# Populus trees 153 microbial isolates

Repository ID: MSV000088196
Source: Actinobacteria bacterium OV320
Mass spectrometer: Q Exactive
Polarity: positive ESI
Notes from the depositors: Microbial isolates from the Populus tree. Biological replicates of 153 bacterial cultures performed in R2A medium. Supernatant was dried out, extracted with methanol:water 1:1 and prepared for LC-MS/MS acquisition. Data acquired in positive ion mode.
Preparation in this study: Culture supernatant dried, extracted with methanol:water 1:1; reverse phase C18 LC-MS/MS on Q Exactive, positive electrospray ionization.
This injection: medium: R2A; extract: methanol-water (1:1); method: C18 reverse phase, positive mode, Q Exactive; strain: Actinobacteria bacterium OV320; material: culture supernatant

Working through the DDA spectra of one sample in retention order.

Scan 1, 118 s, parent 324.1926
++++ above 50% of base peak: 153.139 [C9H17N2+] 181.134 [C10H17N2O+] 209.129 [C11H17N2O2+] | ++ 5-20%: 128.071 [C6H10NO2+] 130.086 [C6H12NO2+] 210.132 227.139 [C11H19N2O3+ loss of C5H7NO] 324.191 [C16H26N3O4+ precursor] | + below 5%: 154.142 182.137 225.037
Assignment: Likely formula C16H25N3O4 ([M+H]+, ion C16H26N3O4+).

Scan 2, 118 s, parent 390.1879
++++ above 50% of base peak: 102.055 [C4H8NO2+] 130.050 [C5H8NO3+] 197.129 [C10H17N2O2+] 243.134 [C11H19N2O4+] | +++ 20-50%: 112.039 [C5H6NO2+] 132.102 [C6H14NO2+] 199.072 [C8H11N2O4+] 241.082 [C10H13N2O5+] | ++ 5-20%: 198.040 [C8H8NO5+] 211.072 [C9H11N2O4+] 213.087 [C9H13N2O4+] 225.124 [C11H17N2O3+] 226.035 244.138 372.176 [C16H26N3O7+ loss of H2O] | + below 5%: 116.071 120.081 129.066 131.053 180.029 [C8H6NO4+] 312.157 354.166 [C16H24N3O6+ loss of 2 H2O]
Assignment: Likely formula C16H27N3O8 ([M+H]+, ion C16H28N3O8+).

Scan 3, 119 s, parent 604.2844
++++ above 50% of base peak: 243.134 [C11H19N2O4+] 245.077 [C9H13N2O6+] 344.146 [C14H22N3O7+] 374.120 [C14H20N3O9+] | +++ 20-50%: 132.102 [C6H14NO2+] 215.103 [C9H15N2O4+] 217.082 [C8H13N2O5+] 261.145 [C11H21N2O5+] 316.151 [C13H22N3O6+] 473.188 [C19H29N4O10+] 505.215 [C20H33N4O11+ loss of C5H9NO] 604.284 [C25H42N5O12+ precursor] | ++ 5-20%: 102.055 [C4H8NO2+] 197.129 [C10H17N2O2+] 199.072 [C8H11N2O4+] 259.093 [C10H15N2O6+] 298.140 [C13H20N3O5+] 326.135 [C14H20N3O6+] 356.109 [C14H18N3O8+] 409.172 427.183 487.204 [C20H31N4O10+]
Assignment: Likely formula C25H41N5O12 ([M+H]+, ion C25H42N5O12+). Likely class: Carboxylic acids and derivatives.

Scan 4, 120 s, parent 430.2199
++++ above 50% of base peak: 384.214 [C18H30N3O6+ loss of CH2O2] 430.219 [C19H32N3O8+ precursor] | +++ 20-50%: 183.149 [C10H19N2O+] 267.134 [C13H19N2O4+] 285.145 [C13H21N2O5+] 295.129 [C14H19N2O5+] 331.150 [C14H23N2O7+ loss of C5H9NO] | ++ 5-20%: 110.071 [C5H8N3+] 116.071 [C5H10NO2+] 129.102 [C6H13N2O+] 130.087 [C6H12NO2+] 148.112 [C10H14N+] 150.128 [C10H16N+] 175.119 201.087 [C8H13N2O4+] 211.144 [C11H19N2O2+] 229.155 [C11H21N2O3+] 284.114 [C13H18NO6+] 313.140 [C14H21N2O6+] 366.203 [C18H28N3O5+ loss of CH2O2 + H2O] 385.216 412.209 [C19H30N3O7+ loss of H2O]
Assignment: Likely formula C19H31N3O8 ([M+H]+, ion C19H32N3O8+). Likely class: Carboxylic acids and derivatives.

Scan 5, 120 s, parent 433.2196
++++ above 50% of base peak: 286.151 [C11H20N5O4+] 433.220 [C20H29N6O5+ precursor] | ++ 5-20%: 120.081 [C8H10N+] 130.086 [C6H12NO2+] 166.087 [C9H12NO2+] 209.092 [C10H13N2O3+] 251.114 [C11H15N4O3+] 256.118 268.141 [C11H18N5O3+] 284.113 [C14H14N5O2+] 302.124 [C14H16N5O3+] 316.139 [C15H18N5O3+] 341.183 [C15H25N4O5+ loss of C5H4N2] 387.213 [C19H27N6O3+ loss of CH2O2] 416.109 | + below 5%: 110.071 [C5H8N3+] 116.071 [C5H10NO2+] 129.102 [C6H13N2O+] 238.108 240.146 [C10H18N5O2+] 270.133 [C13H20NO5+] 369.145
Assignment: Likely formula C20H28N6O5 ([M+H]+, ion C20H29N6O5+). Likely class: Polypeptides.

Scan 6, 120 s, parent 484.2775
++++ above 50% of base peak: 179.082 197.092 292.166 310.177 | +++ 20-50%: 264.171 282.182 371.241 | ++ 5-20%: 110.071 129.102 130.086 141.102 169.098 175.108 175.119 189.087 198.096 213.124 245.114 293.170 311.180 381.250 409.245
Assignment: No confident match or formula.

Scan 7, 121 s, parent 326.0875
++++ above 50% of base peak: 224.056 [C10H10NO5+] 234.040 [C11H8NO5+ loss of C3H8O3] 252.051 [C11H10NO6+ loss of C3H6O2] 308.077 [C14H14NO7+ loss of H2O] | +++ 20-50%: 164.093 206.045 [C10H8NO4+] 326.087 [C14H16NO8+ precursor] | ++ 5-20%: 132.066 [C5H10NO3+] 178.050 [C9H8NO3+] 178.087 [C10H12NO2+] 188.071 [C11H10NO2+] 235.044 253.054 262.071 [C13H12NO5+ loss of CH2O2 + H2O] 280.082 [C13H14NO6+ loss of CH2O2] 290.066 [C14H12NO6+ loss of 2 H2O] 309.080 | + below 5%: 116.071 129.102 139.050 177.079 183.149
Assignment: Likely formula C14H15NO8 ([M+H]+, ion C14H16NO8+).
Ranked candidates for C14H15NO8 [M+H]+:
Pancratistatin, O=C1NC2C(O)C(O)C(O)C(O)C2c2cc3c(c(O)c21)OCO3 (0.39)
not listed (0.61)

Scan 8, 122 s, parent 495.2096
++++ above 50% of base peak: 166.087 [C9H12NO2+] 215.103 [C9H15N2O4+] 281.114 [C13H17N2O5+] | +++ 20-50%: 120.081 [C8H10N+] 169.097 [C8H13N2O2+] 187.108 [C8H15N2O3+] 231.061 [C8H11N2O6+] 235.108 [C12H15N2O3+] 246.076 [C13H12NO4+] 263.103 [C13H15N2O4+] 330.130 [C13H20N3O7+] | ++ 5-20%: 110.071 [C5H8N3+] 116.071 [C5H10NO2+] 129.102 [C6H13N2O+] 156.077 [C6H10N3O2+] 185.056 [C7H9N2O4+] 203.066 [C7H11N2O5+] 221.093 [C11H13N2O3+] 245.093 [C13H13N2O3+] 282.117 396.140 [C17H22N3O8+ loss of C5H9NO] 431.194 [C21H27N4O6+ loss of CH2O2 + H2O]
Assignment: Likely formula C22H30N4O9 ([M+H]+, ion C22H31N4O9+).
Ranked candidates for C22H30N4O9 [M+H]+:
CC(C)C(N)C(=O)NC(CC(=O)O)C(=O)NC(CC(=O)O)C(=O)NC(Cc1ccccc1)C(=O)O (in silico) (0.16)
not listed (0.84)

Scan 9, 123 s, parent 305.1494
++++ above 50% of base peak: 112.076 [C6H10NO+] 305.149 [C16H21N2O4+ precursor] | ++ 5-20%: 208.097 [C11H14NO3+ loss of C5H7NO] 241.119 [C11H17N2O4+ loss of C5H4] 259.145 [C15H19N2O2+ loss of CH2O2] | + below 5%: 113.079 146.097 162.091 186.113 287.139 [C16H19N2O3+ loss of H2O]
Assignment: Ion formula C16H21N2O4+; adduct and structure open.

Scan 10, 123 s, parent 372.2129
++++ above 50% of base peak: 169.170 [C10H21N2+] 197.165 [C11H21N2O+] | +++ 20-50%: 225.160 [C12H21N2O2+] | ++ 5-20%: 100.112 [C6H14N+] 148.061 [C5H10NO4+] 198.169 259.129 [C11H19N2O5+] 289.103 327.155 [C15H23N2O6+ loss of C2H7N] 355.129 | + below 5%: 116.071 129.102 160.061 170.173 182.118 194.045 [C9H8NO4+] 197.092 [C9H13N2O3+] 214.086 256.082 [C11H14NO6+] 273.145 326.208 329.171
Assignment: Likely formula C17H29N3O6 ([M+H]+, ion C17H30N3O6+).

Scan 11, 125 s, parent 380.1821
++++ above 50% of base peak: 253.119 [C12H17N2O4+] | +++ 20-50%: 218.082 [C12H12NO3+] 235.108 [C12H15N2O3+] 352.187 [C17H26N3O5+ loss of CO] | ++ 5-20%: 207.113 [C11H15N2O2+] 236.092 [C12H14NO4+] 254.122 334.177 [C17H24N3O4+ loss of CH2O2] | + below 5%: 120.081 200.071 353.191 380.181 [C18H26N3O6+ precursor]
Assignment: Likely formula C18H25N3O6 ([M+H]+, ion C18H26N3O6+).

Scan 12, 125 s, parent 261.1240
++++ above 50% of base peak: 120.081 [C8H10N+] 261.124 [C14H17N2O3+ precursor] | +++ 20-50%: 215.118 [C13H15N2O+ loss of CH2O2] | ++ 5-20%: 187.123 [C12H15N2+ loss of C2H2O3] 216.122 233.129 [C13H17N2O2+ loss of CO] 243.113 [C14H15N2O2+ loss of H2O] | + below 5%: 121.084 132.102 158.118 170.096 [C12H12N+ loss of C2H5NO3] 201.123 243.077
Assignment: Ion formula C14H17N2O3+; adduct and structure open. Possibly formed in the source.

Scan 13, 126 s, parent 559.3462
++++ above 50% of base peak: 199.108 241.119 317.219 [C14H29N4O4+] 559.346 [C25H47N6O8+ precursor] | +++ 20-50%: 201.124 243.134 319.234 [C14H31N4O4+] | ++ 5-20%: 100.076 242.123 318.222 359.229 [C16H31N4O5+] 441.236 [C20H33N4O7+] | + below 5%: 102.091 119.118 129.102 130.087 183.113 200.112 244.138 320.238 399.224 [C18H31N4O6+] 401.240 [C18H33N4O6+]
Assignment: Level 3: C25H46N6O8 | [M+H]+ | CC(=O)N(O)CCCCCNC(=O)CCC(=O)N(O)CCCCCNC(=O)CCC(=O)NCCCCNC=O or isomer

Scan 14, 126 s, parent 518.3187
++++ above 50% of base peak: 200.092 [C9H14NO4+] 201.124 [C9H17N2O3+] 319.234 [C14H31N4O4+] 518.319 [C23H44N5O8+ precursor] | ++ 5-20%: 100.076 [C5H10NO+] 129.102 [C6H13N2O+] 130.087 [C6H12NO2+] 154.086 [C8H12NO2+] 175.119 [C6H15N4O2+] 182.081 [C9H12NO3+] 185.129 [C9H17N2O2+] 267.134 [C13H19N2O4+] 301.140 [C13H21N2O6+] 318.203 [C14H28N3O5+] 334.198 [C14H28N3O6+] 385.245 [C18H33N4O5+] 400.208 [C18H30N3O7+] | + below 5%: 110.071 [C5H8N3+] 116.071 132.066 [C5H10NO3+] 201.095 320.238
Assignment: Likely formula C23H43N5O8 ([M+H]+, ion C23H44N5O8+).
Ranked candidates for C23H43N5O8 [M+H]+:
NCCCCCN(O)C(=O)CCC(=O)NCCCCCN(O)C(=O)CCC(=O)NCCCCC(=O)O (in silico) (0.09)
CC(C)C(NC(=O)CCC(=O)N(O)CCCCCNC(=O)CCC(=O)N(O)CCCCCN)C(=O)O (in silico) (0.08)
not listed (0.83)

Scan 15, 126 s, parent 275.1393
++++ above 50% of base peak: 275.139 [C15H19N2O3+ precursor] | ++ 5-20%: 132.081 [C9H10N+] 178.086 [C10H12NO2+ loss of C5H7NO] | + below 5%: 102.092 [C5H12NO+] 113.964 130.086 [C6H12NO2+] 132.102 [C6H14NO2+] 184.076 [C12H10NO+ loss of C3H9NO2] 193.930 201.124 201.139 [C13H17N2+ loss of C2H2O3] 202.086 [C12H12NO2+ loss of C3H7NO] 211.941 215.082 [C12H11N2O2+ loss of C3H8O] 229.135 [C14H17N2O+ loss of CH2O2] 231.077 [C12H11N2O3+ loss of C3H8] 233.150 243.134 247.072 248.055 257.129 [C15H17N2O2+ loss of H2O] 258.076
Assignment: Likely formula C15H18N2O3 ([M+H]+, ion C15H19N2O3+).

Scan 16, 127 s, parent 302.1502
++++ above 50% of base peak: 158.097 [C11H12N+] | ++ 5-20%: 144.081 [C10H10N+] 145.061 [C5H9N2O3+] 159.100 168.081 [C12H10N+] 170.097 [C12H12N+] 184.076 [C12H10NO+] 185.108 [C12H13N2+] 187.123 [C12H15N2+] 196.076 [C13H10NO+] 256.118 261.124 [C14H17N2O3+ loss of C2H3N] 285.124 [C16H17N2O3+ loss of NH3] 302.150 [C16H20N3O3+ precursor] | + below 5%: 154.050 [C7H8NO3+] 159.092 170.060 185.129 214.071 238.108 259.108 [C14H15N2O3+ loss of C2H5N] 284.113
Assignment: Ion formula C16H20N3O3+; adduct and structure open.

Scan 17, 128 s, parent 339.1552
++++ above 50% of base peak: 146.081 [C6H12NO3+] | +++ 20-50%: 100.076 [C5H10NO+] | ++ 5-20%: 102.055 [C4H8NO2+] 251.103 [C12H15N2O4+ loss of C4H8O2] 293.150 [C15H21N2O4+ loss of CH2O2] 339.155 [C16H23N2O6+ precursor] | + below 5%: 120.081 147.085 166.087 [C9H12NO2+] 208.097 321.145
Assignment: Likely formula C16H22N2O6 ([M+H]+, ion C16H23N2O6+).

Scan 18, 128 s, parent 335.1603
++++ above 50% of base peak: 142.086 [C7H12NO2+] 335.161 [C17H23N2O5+ precursor] | +++ 20-50%: 152.071 [C8H10NO2+] 238.108 [C12H16NO4+ loss of C5H7NO] 317.150 [C17H21N2O4+ loss of H2O] | ++ 5-20%: 112.076 [C6H10NO+] 262.071 [C13H12NO5+ loss of C4H11N] 263.139 [C14H19N2O3+ loss of C3H4O2] 305.150 [C16H21N2O4+ loss of CH2O] | + below 5%: 124.076 143.090 188.071 192.102 208.097 220.097 229.155 254.103 275.139 289.155 318.154
Assignment: Likely formula C17H22N2O5 ([M+H]+, ion C17H23N2O5+).

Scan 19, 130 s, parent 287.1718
++++ above 50% of base peak: 287.172 [C12H23N4O4+ precursor] | ++ 5-20%: 112.087 [C5H10N3+] 132.066 [C5H10NO3+] 174.088 [C6H12N3O3+] 227.139 [C11H19N2O3+ loss of CH4N2O] 228.123 [C11H18NO4+ loss of CH5N3] | + below 5%: 115.087 [C5H11N2O+] 116.071 [C5H10NO2+] 128.071 [C6H10NO2+] 128.082 [C5H10N3O+] 156.077 [C6H10N3O2+] 158.093 [C6H12N3O2+] 175.119 [C6H15N4O2+] 181.134 [C10H17N2O+] 183.149 [C10H19N2O+] 184.133 [C10H18NO2+] 214.108 [C10H16NO4+ loss of C2H7N3] 242.103 243.182 [C11H23N4O2+ loss of CO2] 252.135 [C12H18N3O3+ loss of H2O + NH3] 269.161 [C12H21N4O3+ loss of H2O] 270.145 [C12H20N3O4+ loss of NH3]
Assignment: Likely formula C12H22N4O4 ([M+H]+, ion C12H23N4O4+).

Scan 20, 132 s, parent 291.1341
++++ above 50% of base peak: 291.134 [C15H19N2O4+ precursor] | +++ 20-50%: 202.086 [C12H12NO2+ loss of C3H7NO2] | ++ 5-20%: 132.081 [C9H10N+] 146.097 [C10H12N+] 178.086 [C10H12NO2+] 191.082 [C10H11N2O2+] | + below 5%: 130.050 [C5H8NO3+] 144.081 [C10H10N+] 146.027 146.060 [C9H8NO+] 156.081 [C11H10N+] 158.097 [C11H12N+] 184.076 [C12H10NO+] 192.102 [C11H14NO2+ loss of C4H5NO2] 193.106 203.089 227.939 228.123 243.044 245.129 [C14H17N2O2+ loss of CH2O2] 263.139 [C14H19N2O3+ loss of CO] 273.086
Assignment: Likely formula C15H18N2O4 ([M+H]+, ion C15H19N2O4+).
